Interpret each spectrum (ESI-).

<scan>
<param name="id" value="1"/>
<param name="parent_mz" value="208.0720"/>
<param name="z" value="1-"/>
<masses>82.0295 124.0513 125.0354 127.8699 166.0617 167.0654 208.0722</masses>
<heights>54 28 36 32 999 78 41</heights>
<ann>"C4H4NO-" "" "" "" "C7H8N3O2- (loss of C2H2O)" "" "C9H10N3O3- precursor"</ann>
</scan>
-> C9H10N3O3-; most likely C9H11N3O3 as [M-H]-. No structure assigned. (p = 0.91). RT 12.9 min. Collision energy 35.

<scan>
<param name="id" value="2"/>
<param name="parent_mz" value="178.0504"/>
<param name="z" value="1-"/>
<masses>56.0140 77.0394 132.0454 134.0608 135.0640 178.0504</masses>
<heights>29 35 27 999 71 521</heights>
<ann>"" "" "" "C8H8NO- (loss of CO2)" "" "C9H8NO3- precursor"</ann>
</scan>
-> Ion formula C9H8NO3-; adduct and structure open. (p = 1.00). RT 12.9 min. Collision energy 35.

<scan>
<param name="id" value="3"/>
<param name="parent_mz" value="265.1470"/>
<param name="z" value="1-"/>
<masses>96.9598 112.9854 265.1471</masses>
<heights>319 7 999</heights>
<ann>"HO4S-" "" "C12H25O4S- precursor"</ann>
</scan>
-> Dodecyl sulfate, CCCCCCCCCCCCOS(=O)(=O)O or a close isomer (C12H26O4S, [M-H]-). Class: Organic sulfuric acids and derivatives. (p = 0.91). RT 12.9 min. Collision energy 35.
Ranked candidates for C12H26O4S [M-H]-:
- Dodecyl sulfate, CCCCCCCCCCCCOS(=O)(=O)O, p=91%
- something else, p=9%

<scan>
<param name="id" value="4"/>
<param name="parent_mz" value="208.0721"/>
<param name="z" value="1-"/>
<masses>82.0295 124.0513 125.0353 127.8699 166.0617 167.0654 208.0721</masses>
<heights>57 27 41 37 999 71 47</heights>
<ann>"C4H4NO-" "" "C5H5N2O2- (loss of C4H5NO)" "" "C7H8N3O2- (loss of C2H2O)" "" "C9H10N3O3- precursor"</ann>
</scan>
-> C9H10N3O3-; most likely C9H11N3O3 as [M-H]-. No structure assigned. (p = 0.91). RT 12.9 min. Collision energy 35.

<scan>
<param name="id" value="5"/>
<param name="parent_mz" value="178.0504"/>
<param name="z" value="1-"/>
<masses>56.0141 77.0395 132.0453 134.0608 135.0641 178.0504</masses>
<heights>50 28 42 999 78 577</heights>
<ann>"C2H2NO-" "" "C8H6NO- (loss of CH2O2)" "C8H8NO- (loss of CO2)" "" "C9H8NO3- precursor"</ann>
</scan>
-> Ion formula C9H8NO3-; adduct and structure open. (p = 1.00). RT 13.0 min. Collision energy 35.

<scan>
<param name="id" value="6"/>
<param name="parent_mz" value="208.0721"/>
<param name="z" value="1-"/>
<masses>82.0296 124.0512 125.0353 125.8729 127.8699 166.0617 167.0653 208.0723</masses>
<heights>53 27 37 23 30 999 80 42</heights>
<ann>"C4H4NO-" "" "" "" "" "C7H8N3O2- (loss of C2H2O)" "" "C9H10N3O3- precursor"</ann>
</scan>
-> C9H10N3O3-; most likely C9H11N3O3 as [M-H]-. No structure assigned. (p = 0.91). RT 13.0 min. Collision energy 35.

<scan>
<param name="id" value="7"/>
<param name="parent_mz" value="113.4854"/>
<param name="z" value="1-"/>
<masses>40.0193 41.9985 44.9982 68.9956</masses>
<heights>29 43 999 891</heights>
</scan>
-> Unknown. RT 13.0 min. Collision energy 35.

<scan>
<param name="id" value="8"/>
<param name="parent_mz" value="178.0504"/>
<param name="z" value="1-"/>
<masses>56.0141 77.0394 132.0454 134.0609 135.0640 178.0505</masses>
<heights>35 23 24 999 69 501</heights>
<ann>"" "" "" "C8H8NO- (loss of CO2)" "" "C9H8NO3- precursor"</ann>
</scan>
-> Ion formula C9H8NO3-; adduct and structure open. (p = 1.00). RT 13.0 min. Collision energy 35.

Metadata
Instrument: Thermo Orbitrap Exploris 480
Study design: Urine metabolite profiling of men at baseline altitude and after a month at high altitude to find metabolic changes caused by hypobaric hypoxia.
Run type: pooled QC
This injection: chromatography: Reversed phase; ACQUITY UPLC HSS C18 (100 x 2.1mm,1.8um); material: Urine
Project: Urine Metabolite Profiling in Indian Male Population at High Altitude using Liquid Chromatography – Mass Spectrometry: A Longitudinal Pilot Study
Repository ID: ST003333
